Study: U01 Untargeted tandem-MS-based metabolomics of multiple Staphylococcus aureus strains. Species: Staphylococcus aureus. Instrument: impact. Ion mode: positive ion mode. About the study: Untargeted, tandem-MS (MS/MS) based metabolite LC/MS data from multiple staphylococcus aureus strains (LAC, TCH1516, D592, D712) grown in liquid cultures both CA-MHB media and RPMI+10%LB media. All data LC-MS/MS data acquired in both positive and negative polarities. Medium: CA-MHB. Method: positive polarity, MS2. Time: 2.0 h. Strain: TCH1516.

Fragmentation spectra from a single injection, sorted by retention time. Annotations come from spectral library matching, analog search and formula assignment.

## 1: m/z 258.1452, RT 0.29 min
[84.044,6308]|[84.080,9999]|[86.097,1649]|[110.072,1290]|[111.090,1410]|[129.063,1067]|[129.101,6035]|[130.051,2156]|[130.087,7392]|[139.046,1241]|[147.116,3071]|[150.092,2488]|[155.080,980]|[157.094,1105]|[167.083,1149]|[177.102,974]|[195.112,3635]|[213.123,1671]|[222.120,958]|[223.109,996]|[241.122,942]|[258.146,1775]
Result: Composition C11H20N3O4+; not identified further. Likely class: Carboxylic acids and derivatives.
Fragment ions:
84.044 C4H6NO+ (C7H14N2O3 lost)
84.080 C5H10N+ (C6H10N2O4 lost)
86.097 C5H12N+ (C6H8N2O4 lost)
111.090 C6H11N2+ (C5H9NO4 lost)
129.101 C6H13N2O+ (C5H7NO3 lost)
130.087 C6H12NO2+ (C5H8N2O2 lost)
150.092 C9H12NO+ (C2H8N2O3 lost)
155.080 C7H11N2O2+ (C4H9NO2 lost)
177.102 C10H13N2O+ (CH7NO3 lost)
195.112 C10H15N2O2+ (CH5NO2 lost)
213.123 C10H17N2O3+ (CH3NO lost)
258.146 C11H20N3O4+ (precursor)

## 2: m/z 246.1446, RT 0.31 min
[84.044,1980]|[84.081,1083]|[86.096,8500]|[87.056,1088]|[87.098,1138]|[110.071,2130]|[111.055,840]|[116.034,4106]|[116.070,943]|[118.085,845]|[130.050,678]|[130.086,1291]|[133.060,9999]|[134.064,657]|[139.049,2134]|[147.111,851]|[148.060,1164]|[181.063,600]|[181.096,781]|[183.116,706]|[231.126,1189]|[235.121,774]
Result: Likely formula C10H19N3O4 ([M+H]+, ion C10H20N3O4+). Likely class: Carboxylic acids and derivatives.
Possible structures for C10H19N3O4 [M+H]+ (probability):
leucylasparagine, CC(C)CC(N)C(=O)NC(CC(N)=O)C(=O)O, p=0.14
not listed, p=0.86
Fragment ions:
84.044 C4H6NO+ (C6H14N2O3 lost)
84.081 C5H10N+ (C5H10N2O4 lost)
86.096 C5H12N+ (C5H8N2O4 lost)
87.056 C3H7N2O+ (C7H13NO3 lost)
110.071 C5H8N3+ (C5H12O4 lost)
111.055 C5H7N2O+ (C5H13NO3 lost)
116.034 C4H6NO3+ (C6H14N2O lost)
116.070 C5H10NO2+ (C5H10N2O2 lost)
118.085 C5H12NO2+ (C5H8N2O2 lost)
130.050 C5H8NO3+ (C5H12N2O lost)
130.086 C6H12NO2+ (C4H8N2O2 lost)
133.060 C4H9N2O3+ (C6H11NO lost)
147.111 C6H15N2O2+ (C4H5NO2 lost)
148.060 C5H10NO4+ (C5H10N2 lost)
181.096 C9H13N2O2+ (CH7NO2 lost)

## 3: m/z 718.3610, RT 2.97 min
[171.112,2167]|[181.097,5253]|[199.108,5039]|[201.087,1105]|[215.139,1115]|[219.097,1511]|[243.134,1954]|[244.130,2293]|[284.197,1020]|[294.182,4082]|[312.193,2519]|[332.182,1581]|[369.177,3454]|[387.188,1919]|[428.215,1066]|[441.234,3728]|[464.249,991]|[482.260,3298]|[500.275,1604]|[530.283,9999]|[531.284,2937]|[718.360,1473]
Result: Likely formula C30H51N7O13 ([M+H]+, ion C30H52N7O13+). Likely class: Polypeptides.
Fragment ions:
171.112 C8H15N2O2+
181.097 C9H13N2O2+
199.108 C9H15N2O3+
215.139 C10H19N2O3+
284.197 C14H26N3O3+
428.215 C18H30N5O7+
718.360 C30H52N7O13+ (precursor)

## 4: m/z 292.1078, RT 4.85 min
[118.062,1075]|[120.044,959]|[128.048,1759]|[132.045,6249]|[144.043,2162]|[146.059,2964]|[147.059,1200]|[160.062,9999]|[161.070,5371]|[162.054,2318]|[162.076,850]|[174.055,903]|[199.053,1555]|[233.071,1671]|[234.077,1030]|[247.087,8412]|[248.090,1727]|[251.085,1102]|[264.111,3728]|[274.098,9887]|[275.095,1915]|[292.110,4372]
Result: Likely formula C17H13N3O2 ([M+H]+, ion C17H14N3O2+).
Fragment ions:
120.044 C7H6NO+ (C10H8N2O lost)
128.048 C9H6N+ (C8H8N2O2 lost)
132.045 C8H6NO+ (C9H8N2O lost)
144.043 C9H6NO+ (C8H8N2O lost)
146.059 C9H8NO+ (C8H6N2O lost)
161.070 C9H9N2O+ (C8H5NO lost)
162.054 C9H8NO2+ (C8H6N2 lost)
174.055 C10H8NO2+ (C7H6N2 lost)
233.071 C15H9N2O+ (C2H5NO lost)
247.087 C16H11N2O+ (CH3NO lost)
264.111 C16H14N3O+ (CO lost)
274.098 C17H12N3O+ (H2O lost)
292.110 C17H14N3O2+ (precursor)

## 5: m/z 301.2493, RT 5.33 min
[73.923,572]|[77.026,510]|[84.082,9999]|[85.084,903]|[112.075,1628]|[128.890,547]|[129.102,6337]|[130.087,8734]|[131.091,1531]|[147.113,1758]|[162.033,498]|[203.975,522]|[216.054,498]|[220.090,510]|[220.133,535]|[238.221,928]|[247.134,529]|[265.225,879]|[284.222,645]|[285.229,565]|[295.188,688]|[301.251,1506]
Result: Level 3: C16H32N2O3 | [M+H]+ | Lys-C10:0 or isomer | CCCCCCCCCC(=O)NC(CCCCN)C(=O)O The isomer C10:0 N-Acyl Lysine (CCCCCCCCCC(=O)NCCCCC(N)C(=O)O) fits about as well.
Fragment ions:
84.082 C5H10N+
112.075 C6H10NO+ (C10H23NO2 lost)
129.102 C6H13N2O+ (C10H20O2 lost)
130.087 C6H12NO2+ (C10H21NO lost)
147.113 C6H15N2O2+ (C10H18O lost)

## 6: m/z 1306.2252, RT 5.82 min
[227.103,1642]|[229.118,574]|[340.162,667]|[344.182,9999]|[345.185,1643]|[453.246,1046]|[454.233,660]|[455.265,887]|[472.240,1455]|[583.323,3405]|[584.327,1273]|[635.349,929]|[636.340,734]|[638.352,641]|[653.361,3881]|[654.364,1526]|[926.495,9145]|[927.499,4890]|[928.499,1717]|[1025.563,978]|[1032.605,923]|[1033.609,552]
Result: Unknown.

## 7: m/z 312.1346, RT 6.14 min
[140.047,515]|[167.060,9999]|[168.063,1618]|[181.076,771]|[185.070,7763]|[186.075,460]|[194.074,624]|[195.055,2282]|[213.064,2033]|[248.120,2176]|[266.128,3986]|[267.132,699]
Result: Composition C17H18N3O3+; not identified further.
Fragment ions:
167.060 C11H7N2+ (C6H11NO3 lost)
181.076 C12H9N2+ (C5H9NO3 lost)
185.070 C11H9N2O+ (C6H9NO2 lost)
195.055 C12H7N2O+ (C5H11NO2 lost)
213.064 C12H9N2O2+ (C5H9NO lost)
266.128 C16H16N3O+ (CH2O2 lost)

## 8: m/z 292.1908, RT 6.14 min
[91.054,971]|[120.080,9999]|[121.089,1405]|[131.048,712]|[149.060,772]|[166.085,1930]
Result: C17H25NO3, seen as [M+H]+. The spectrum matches Phe-C8:0, CCCCCCCC(=O)NC(Cc1ccccc1)C(=O)O (MSI level 2).
Fragment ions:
120.080 C8H10N+ phenylalanine immonium
131.048 C9H7O+ (C8H19NO2 lost)
149.060 C9H9O2+ (C8H17NO lost)
166.085 C9H12NO2+ (C8H14O lost)
